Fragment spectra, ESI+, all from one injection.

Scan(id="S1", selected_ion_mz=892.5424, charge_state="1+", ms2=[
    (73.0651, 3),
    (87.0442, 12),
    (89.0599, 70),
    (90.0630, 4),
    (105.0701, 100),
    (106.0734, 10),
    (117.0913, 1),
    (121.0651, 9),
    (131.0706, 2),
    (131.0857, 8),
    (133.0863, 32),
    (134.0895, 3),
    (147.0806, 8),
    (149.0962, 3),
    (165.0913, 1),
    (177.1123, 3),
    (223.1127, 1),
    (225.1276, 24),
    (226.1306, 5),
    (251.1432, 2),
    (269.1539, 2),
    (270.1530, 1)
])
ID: Ion C48H78NO14+, likely [M+NH4]+ of C48H74O14; structure open. Likely class: Benzene and substituted derivatives. Confidence 0.95. Eluted at 6.0 min.
Assigned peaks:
  225.1276 C16H17O+
  147.0806 C10H11O+
  131.0857 C10H11+
  121.0651 C8H9O+
  105.0701 C8H9+
  87.0442 C4H7O2+
Possible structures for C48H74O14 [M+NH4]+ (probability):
  CC(c1ccccc1)c1ccc(OCCOCCOCCOCCOCCOCCOCCOCCOCCOCCOCCOCCOCCO)c(C(C)c2ccccc2)c1, p=30%
  not listed, p=70%

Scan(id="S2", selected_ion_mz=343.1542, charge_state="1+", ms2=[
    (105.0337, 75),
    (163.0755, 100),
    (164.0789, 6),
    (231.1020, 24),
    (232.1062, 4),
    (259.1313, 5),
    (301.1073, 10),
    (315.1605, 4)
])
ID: The ion is C20H23O5+. Likely class: Benzene and substituted derivatives. Confidence 1.00. Eluted at 6.0 min.
Assigned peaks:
  315.1605 C19H23O4+
  301.1073 C17H17O5+
  231.1020 C14H15O3+
  163.0755 C10H11O2+
  105.0337 C7H5O+

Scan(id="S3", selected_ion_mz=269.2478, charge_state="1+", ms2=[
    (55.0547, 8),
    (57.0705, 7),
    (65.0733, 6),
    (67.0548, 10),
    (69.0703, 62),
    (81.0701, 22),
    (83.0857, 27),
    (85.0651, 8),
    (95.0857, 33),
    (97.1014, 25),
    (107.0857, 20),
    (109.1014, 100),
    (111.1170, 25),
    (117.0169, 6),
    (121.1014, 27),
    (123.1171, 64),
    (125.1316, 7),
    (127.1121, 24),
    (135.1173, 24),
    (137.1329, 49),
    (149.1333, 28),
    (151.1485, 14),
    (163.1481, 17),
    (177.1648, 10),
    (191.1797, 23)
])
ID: Ion C17H33O2+, likely [M+H]+ of C17H32O2; structure open. Confidence 0.86. Eluted at 6.0 min.
Assigned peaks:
  191.1797 C14H23+
  151.1485 C11H19+
  137.1329 C10H17+
  135.1173 C10H15+
  127.1121 C8H15O+
  123.1171 C9H15+
  121.1014 C9H13+
  111.1170 C8H15+
  109.1014 C8H13+
  107.0857 C8H11+
  97.1014 C7H13+
  95.0857 C7H11+
  85.0651 C5H9O+
  83.0857 C6H11+
  81.0701 C6H9+
  69.0703 C5H9+
  67.0548 C5H7+
  57.0705 C4H9+
  55.0547 C4H7+
Possible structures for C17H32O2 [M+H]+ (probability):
  CC(O)CC1C(C)(O)CCC2C(C)(C)CCCC21C, p=16%
  not listed, p=84%

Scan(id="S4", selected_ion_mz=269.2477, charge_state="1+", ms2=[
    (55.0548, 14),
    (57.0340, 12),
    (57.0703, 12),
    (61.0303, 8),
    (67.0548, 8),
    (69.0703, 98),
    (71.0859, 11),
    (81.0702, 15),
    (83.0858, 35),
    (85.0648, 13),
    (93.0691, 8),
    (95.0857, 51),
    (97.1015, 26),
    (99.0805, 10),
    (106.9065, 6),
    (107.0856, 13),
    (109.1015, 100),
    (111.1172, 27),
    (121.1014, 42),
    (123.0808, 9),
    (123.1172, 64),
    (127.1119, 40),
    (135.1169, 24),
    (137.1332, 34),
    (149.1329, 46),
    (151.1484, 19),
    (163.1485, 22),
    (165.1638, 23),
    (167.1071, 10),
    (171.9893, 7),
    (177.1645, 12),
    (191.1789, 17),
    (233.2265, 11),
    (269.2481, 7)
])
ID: Ion C17H33O2+, likely [M+H]+ of C17H32O2; structure open. Confidence 0.86. Eluted at 6.1 min.
Assigned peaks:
  269.2481 C17H33O2+ precursor
  233.2265 C17H29+
  191.1789 C14H23+
  165.1638 C12H21+
  151.1484 C11H19+
  137.1332 C10H17+
  135.1169 C10H15+
  127.1119 C8H15O+
  123.1172 C9H15+
  121.1014 C9H13+
  111.1172 C8H15+
  109.1015 C8H13+
  107.0856 C8H11+
  99.0805 C6H11O+
  97.1015 C7H13+
  95.0857 C7H11+
  85.0648 C5H9O+
  83.0858 C6H11+
  81.0702 C6H9+
  71.0859 C5H11+
  69.0703 C5H9+
  67.0548 C5H7+
  57.0703 C4H9+
  57.0340 C3H5O+
  55.0548 C4H7+
Possible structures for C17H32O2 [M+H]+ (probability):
  CC(O)CC1C(C)(O)CCC2C(C)(C)CCCC21C, p=16%
  not listed, p=84%

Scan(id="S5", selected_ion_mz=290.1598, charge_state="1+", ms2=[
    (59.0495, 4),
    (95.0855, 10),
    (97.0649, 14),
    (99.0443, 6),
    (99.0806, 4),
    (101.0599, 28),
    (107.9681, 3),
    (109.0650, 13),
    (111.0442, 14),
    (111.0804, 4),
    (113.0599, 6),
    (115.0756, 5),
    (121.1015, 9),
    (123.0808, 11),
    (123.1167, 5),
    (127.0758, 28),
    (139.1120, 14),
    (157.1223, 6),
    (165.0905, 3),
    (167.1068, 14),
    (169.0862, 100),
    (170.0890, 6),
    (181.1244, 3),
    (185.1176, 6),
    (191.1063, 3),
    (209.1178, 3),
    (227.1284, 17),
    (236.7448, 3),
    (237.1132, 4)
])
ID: Ion C13H24NO6+, likely [M+NH4]+ of C13H20O6; structure open. Confidence 0.91. Eluted at 6.2 min.
Assigned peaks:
  237.1132 C13H17O4+
  227.1284 C12H19O4+
  185.1176 C10H17O3+
  169.0862 C9H13O3+
  167.1068 C10H15O2+
  157.1223 C9H17O2+
  139.1120 C9H15O+
  127.0758 C7H11O2+
  123.1167 C9H15+
  121.1015 C9H13+
  115.0756 C6H11O2+
  113.0599 C6H9O2+
  111.0804 C7H11O+
  111.0442 C6H7O2+
  109.0650 C7H9O+
  101.0599 C5H9O2+
  99.0806 C6H11O+
  99.0443 C5H7O2+
  97.0649 C6H9O+
  95.0855 C7H11+
  59.0495 C3H7O+
Possible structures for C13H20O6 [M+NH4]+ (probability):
  6,8-dioxotridecanedioic acid, O=C(O)CCCCC(=O)CC(=O)CCCCC(=O)O, p=5%
  CCC1CC(=O)OC(C)CC(=O)OC(C)CC(=O)O1, p=3%
  CC(C)(CC(=O)CC(=O)CC(C)(C)C(=O)O)C(=O)O (in silico), p=3%
  not listed, p=89%

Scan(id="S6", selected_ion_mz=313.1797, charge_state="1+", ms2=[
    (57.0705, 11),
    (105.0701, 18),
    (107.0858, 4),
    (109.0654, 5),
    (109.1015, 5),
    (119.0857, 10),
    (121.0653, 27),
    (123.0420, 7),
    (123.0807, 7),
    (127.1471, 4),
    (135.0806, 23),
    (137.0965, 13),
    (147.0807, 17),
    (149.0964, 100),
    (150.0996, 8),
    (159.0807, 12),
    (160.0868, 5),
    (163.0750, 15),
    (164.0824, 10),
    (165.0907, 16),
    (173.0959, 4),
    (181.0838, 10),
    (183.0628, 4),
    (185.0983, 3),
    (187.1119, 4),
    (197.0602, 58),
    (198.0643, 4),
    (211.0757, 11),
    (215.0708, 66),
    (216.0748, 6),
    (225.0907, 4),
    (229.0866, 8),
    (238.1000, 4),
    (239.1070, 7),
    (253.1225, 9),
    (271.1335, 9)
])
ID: Ion C20H25O3+, likely [M+H]+ of C20H24O3; structure open. Confidence 0.94. Eluted at 6.4 min.
Assigned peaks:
  271.1335 C17H19O3+
  253.1225 C17H17O2+
  239.1070 C16H15O2+
  229.0866 C14H13O3+
  225.0907 C15H13O2+
  215.0708 C13H11O3+
  211.0757 C14H11O2+
  197.0602 C13H9O2+
  173.0959 C12H13O+
  165.0907 C10H13O2+
  163.0750 C10H11O2+
  159.0807 C11H11O+
  149.0964 C10H13O+
  147.0807 C10H11O+
  137.0965 C9H13O+
  135.0806 C9H11O+
  121.0653 C8H9O+
  119.0857 C9H11+
  109.1015 C8H13+
  109.0654 C7H9O+
  107.0858 C8H11+
  105.0701 C8H9+
  57.0705 C4H9+

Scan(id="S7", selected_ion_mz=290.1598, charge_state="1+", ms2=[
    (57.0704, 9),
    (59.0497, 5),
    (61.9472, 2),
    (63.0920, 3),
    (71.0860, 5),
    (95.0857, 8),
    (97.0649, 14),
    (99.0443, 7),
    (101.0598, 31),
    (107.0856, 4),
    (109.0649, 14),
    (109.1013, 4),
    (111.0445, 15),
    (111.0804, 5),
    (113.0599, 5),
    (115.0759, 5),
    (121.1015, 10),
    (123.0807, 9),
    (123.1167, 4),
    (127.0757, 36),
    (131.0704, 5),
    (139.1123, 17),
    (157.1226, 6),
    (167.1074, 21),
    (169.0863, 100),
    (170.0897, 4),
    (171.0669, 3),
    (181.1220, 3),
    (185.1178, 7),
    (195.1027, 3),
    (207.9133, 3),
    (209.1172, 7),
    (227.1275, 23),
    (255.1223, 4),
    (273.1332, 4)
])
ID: The ion is C13H24NO6+. Confidence 0.99. Eluted at 6.4 min.
Assigned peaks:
  227.1275 C12H19O4+
  209.1172 C12H17O3+
  185.1178 C10H17O3+
  169.0863 C9H13O3+
  167.1074 C10H15O2+
  157.1226 C9H17O2+
  139.1123 C9H15O+
  131.0704 C6H11O3+
  127.0757 C7H11O2+
  121.1015 C9H13+
  115.0759 C6H11O2+
  113.0599 C6H9O2+
  111.0804 C7H11O+
  111.0445 C6H7O2+
  109.1013 C8H13+
  109.0649 C7H9O+
  101.0598 C5H9O2+
  99.0443 C5H7O2+
  97.0649 C6H9O+
  95.0857 C7H11+
  71.0860 C5H11+
  59.0497 C3H7O+
  57.0704 C4H9+

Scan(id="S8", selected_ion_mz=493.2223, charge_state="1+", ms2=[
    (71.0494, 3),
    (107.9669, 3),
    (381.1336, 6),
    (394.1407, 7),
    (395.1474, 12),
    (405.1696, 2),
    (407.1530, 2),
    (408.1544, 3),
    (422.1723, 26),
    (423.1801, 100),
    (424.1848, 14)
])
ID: Not annotated. Eluted at 6.5 min.

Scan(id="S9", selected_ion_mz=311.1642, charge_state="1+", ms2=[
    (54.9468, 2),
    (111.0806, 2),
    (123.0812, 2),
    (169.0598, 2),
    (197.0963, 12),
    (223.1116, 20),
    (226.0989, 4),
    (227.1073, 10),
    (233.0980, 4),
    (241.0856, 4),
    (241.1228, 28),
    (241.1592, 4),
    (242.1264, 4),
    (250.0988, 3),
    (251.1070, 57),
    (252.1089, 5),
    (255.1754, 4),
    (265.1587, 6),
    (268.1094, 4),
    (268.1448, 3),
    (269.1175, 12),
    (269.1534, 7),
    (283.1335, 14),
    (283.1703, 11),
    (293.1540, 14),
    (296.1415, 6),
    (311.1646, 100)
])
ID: The ion is C20H23O3+. Confidence 1.00. Eluted at 6.5 min.
Assigned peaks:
  311.1646 C20H23O3+ precursor
  296.1415 C19H20O3+•
  293.1540 C20H21O2+
  283.1703 C19H23O2+
  283.1335 C18H19O3+
  269.1534 C18H21O2+
  269.1175 C17H17O3+
  265.1587 C19H21O+
  255.1754 C18H23O+
  251.1070 C17H15O2+
  241.1592 C17H21O+
  241.1228 C16H17O2+
  241.0856 C15H13O3+
  227.1073 C15H15O2+
  223.1116 C16H15O+
  197.0963 C14H13O+
  111.0806 C7H11O+

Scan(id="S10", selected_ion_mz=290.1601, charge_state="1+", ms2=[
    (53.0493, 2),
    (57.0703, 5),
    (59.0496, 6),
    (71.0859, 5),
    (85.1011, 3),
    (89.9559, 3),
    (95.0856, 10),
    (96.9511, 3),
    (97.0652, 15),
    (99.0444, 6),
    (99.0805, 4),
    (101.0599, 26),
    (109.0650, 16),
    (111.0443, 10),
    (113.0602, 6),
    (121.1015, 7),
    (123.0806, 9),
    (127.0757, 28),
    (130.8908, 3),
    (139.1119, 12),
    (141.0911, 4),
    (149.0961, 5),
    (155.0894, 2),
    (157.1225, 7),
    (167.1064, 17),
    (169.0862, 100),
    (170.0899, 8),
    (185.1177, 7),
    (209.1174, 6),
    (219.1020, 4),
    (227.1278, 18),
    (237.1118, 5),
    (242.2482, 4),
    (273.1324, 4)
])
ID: The ion is C13H24NO6+. Confidence 0.99. Eluted at 6.6 min.
Assigned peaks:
  237.1118 C13H17O4+
  227.1278 C12H19O4+
  209.1174 C12H17O3+
  185.1177 C10H17O3+
  169.0862 C9H13O3+
  167.1064 C10H15O2+
  157.1225 C9H17O2+
  149.0961 C10H13O+
  139.1119 C9H15O+
  127.0757 C7H11O2+
  121.1015 C9H13+
  113.0602 C6H9O2+
  111.0443 C6H7O2+
  109.0650 C7H9O+
  101.0599 C5H9O2+
  99.0444 C5H7O2+
  97.0652 C6H9O+
  95.0856 C7H11+
  71.0859 C5H11+
  59.0496 C3H7O+
  57.0703 C4H9+

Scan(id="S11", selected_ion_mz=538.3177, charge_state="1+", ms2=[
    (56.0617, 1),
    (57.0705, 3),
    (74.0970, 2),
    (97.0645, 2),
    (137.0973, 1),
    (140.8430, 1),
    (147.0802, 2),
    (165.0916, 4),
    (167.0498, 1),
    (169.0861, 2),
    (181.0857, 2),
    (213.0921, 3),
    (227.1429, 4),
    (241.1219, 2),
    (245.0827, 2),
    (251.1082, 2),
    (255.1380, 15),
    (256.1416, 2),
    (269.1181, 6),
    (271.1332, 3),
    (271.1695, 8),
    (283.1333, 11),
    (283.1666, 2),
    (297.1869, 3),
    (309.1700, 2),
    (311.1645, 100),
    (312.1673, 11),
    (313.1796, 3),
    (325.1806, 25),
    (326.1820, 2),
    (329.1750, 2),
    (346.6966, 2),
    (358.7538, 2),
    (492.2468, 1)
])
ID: Unknown. Eluted at 6.6 min.

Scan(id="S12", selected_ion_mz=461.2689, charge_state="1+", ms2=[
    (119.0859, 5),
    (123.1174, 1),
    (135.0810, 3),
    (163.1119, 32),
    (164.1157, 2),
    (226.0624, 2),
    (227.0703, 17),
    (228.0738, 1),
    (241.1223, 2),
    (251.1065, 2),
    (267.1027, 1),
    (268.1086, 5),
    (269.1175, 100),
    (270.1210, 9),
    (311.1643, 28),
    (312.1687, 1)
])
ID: Best ion formula, uncertain: C30H37O4+. Confidence 0.85. Eluted at 6.6 min.
Assigned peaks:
  311.1643 C20H23O3+
  269.1175 C17H17O3+
  227.0703 C14H11O3+
  163.1119 C11H15O+
  119.0859 C9H11+

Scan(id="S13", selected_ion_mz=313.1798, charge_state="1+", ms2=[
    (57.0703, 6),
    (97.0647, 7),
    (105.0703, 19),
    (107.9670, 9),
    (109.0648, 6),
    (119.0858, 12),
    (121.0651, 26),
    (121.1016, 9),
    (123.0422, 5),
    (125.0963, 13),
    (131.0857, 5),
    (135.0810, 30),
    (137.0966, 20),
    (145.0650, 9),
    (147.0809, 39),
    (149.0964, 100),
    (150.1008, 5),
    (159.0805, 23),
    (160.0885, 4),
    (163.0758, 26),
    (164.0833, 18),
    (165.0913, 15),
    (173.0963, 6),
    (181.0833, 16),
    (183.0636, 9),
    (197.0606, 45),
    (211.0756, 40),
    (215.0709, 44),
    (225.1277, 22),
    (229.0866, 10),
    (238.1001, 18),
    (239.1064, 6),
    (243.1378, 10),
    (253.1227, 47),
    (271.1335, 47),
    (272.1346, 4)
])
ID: The ion is C20H25O3+. Confidence 0.98. Eluted at 6.6 min.
Assigned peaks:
  271.1335 C17H19O3+
  253.1227 C17H17O2+
  243.1378 C16H19O2+
  238.1001 C16H14O2+•
  229.0866 C14H13O3+
  225.1277 C16H17O+
  215.0709 C13H11O3+
  211.0756 C14H11O2+
  197.0606 C13H9O2+
  173.0963 C12H13O+
  165.0913 C10H13O2+
  164.0833 C10H12O2+•
  163.0758 C10H11O2+
  159.0805 C11H11O+
  149.0964 C10H13O+
  147.0809 C10H11O+
  145.0650 C10H9O+
  137.0966 C9H13O+
  135.0810 C9H11O+
  131.0857 C10H11+
  125.0963 C8H13O+
  121.1016 C9H13+
  121.0651 C8H9O+
  119.0858 C9H11+
  109.0648 C7H9O+
  105.0703 C8H9+
  97.0647 C6H9O+
  57.0703 C4H9+

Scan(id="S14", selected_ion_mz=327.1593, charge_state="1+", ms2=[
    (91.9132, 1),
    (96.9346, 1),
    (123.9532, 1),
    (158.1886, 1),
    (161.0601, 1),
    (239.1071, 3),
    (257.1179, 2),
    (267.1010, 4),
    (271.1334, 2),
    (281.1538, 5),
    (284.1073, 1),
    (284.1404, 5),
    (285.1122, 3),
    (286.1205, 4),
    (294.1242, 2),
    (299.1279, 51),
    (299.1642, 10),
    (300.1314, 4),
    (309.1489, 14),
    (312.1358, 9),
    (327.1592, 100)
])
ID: The ion is C20H23O4+. Confidence 1.00. Eluted at 6.7 min.
Assigned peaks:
  327.1592 C20H23O4+ precursor
  312.1358 C19H20O4+•
  309.1489 C20H21O3+
  299.1642 C19H23O3+
  299.1279 C18H19O4+
  285.1122 C17H17O4+
  281.1538 C19H21O2+
  271.1334 C17H19O3+
  257.1179 C16H17O3+
  239.1071 C16H15O2+

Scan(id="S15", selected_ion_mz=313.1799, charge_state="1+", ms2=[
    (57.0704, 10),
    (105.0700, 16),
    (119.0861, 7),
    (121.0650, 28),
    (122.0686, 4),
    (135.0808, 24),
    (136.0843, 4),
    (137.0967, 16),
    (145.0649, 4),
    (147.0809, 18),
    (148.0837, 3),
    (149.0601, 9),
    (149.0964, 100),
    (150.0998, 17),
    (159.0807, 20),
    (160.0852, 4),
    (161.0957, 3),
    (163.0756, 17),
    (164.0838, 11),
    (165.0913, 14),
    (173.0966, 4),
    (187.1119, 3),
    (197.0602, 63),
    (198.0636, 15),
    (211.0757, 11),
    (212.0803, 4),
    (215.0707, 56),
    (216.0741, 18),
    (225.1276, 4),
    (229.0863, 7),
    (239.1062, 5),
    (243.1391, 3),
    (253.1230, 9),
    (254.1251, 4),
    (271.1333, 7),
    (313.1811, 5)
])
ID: Ion C20H25O3+, likely [M+H]+ of C20H24O3; structure open. Confidence 0.95. Eluted at 6.7 min.
Assigned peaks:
  313.1811 C20H25O3+ precursor
  271.1333 C17H19O3+
  253.1230 C17H17O2+
  229.0863 C14H13O3+
  225.1276 C16H17O+
  215.0707 C13H11O3+
  211.0757 C14H11O2+
  197.0602 C13H9O2+
  165.0913 C10H13O2+
  164.0838 C10H12O2+•
  163.0756 C10H11O2+
  159.0807 C11H11O+
  149.0964 C10H13O+
  149.0601 C9H9O2+
  147.0809 C10H11O+
  145.0649 C10H9O+
  137.0967 C9H13O+
  135.0808 C9H11O+
  121.0650 C8H9O+
  119.0861 C9H11+
  105.0700 C8H9+
  57.0704 C4H9+

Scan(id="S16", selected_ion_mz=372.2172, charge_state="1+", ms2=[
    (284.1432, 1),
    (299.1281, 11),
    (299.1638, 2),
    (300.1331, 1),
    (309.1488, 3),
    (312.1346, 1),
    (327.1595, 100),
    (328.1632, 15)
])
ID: Best ion formula, uncertain: C22H30NO4+. Confidence 0.69. Eluted at 6.7 min.
Assigned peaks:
  327.1595 C20H23O4+
  299.1281 C18H19O4+

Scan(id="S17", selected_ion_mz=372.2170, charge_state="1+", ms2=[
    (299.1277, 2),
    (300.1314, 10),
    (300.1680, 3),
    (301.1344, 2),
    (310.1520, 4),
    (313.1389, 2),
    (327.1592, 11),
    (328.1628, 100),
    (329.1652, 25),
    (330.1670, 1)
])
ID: Not annotated. Eluted at 6.7 min.

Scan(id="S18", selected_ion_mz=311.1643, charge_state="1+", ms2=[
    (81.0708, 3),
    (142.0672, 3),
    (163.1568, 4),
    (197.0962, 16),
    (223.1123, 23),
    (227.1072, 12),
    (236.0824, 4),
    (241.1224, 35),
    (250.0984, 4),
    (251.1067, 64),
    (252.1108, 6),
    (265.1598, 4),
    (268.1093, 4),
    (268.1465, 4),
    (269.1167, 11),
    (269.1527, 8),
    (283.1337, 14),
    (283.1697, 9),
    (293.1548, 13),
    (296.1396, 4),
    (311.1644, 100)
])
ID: The ion is C20H23O3+. Confidence 1.00. Eluted at 6.7 min.
Assigned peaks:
  311.1644 C20H23O3+ precursor
  293.1548 C20H21O2+
  283.1697 C19H23O2+
  283.1337 C18H19O3+
  265.1598 C19H21O+
  251.1067 C17H15O2+
  241.1224 C16H17O2+
  227.1072 C15H15O2+
  223.1123 C16H15O+
  197.0962 C14H13O+
  81.0708 C6H9+

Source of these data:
Species: Homo sapiens
Acquired on: Q Exactive
Treatment: peroxymonosulfate bleaching
Method: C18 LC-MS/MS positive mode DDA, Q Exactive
Material: tooth crown (enamel and dentin)
Dataset: phase 3 300 human teeth samples
Keywords: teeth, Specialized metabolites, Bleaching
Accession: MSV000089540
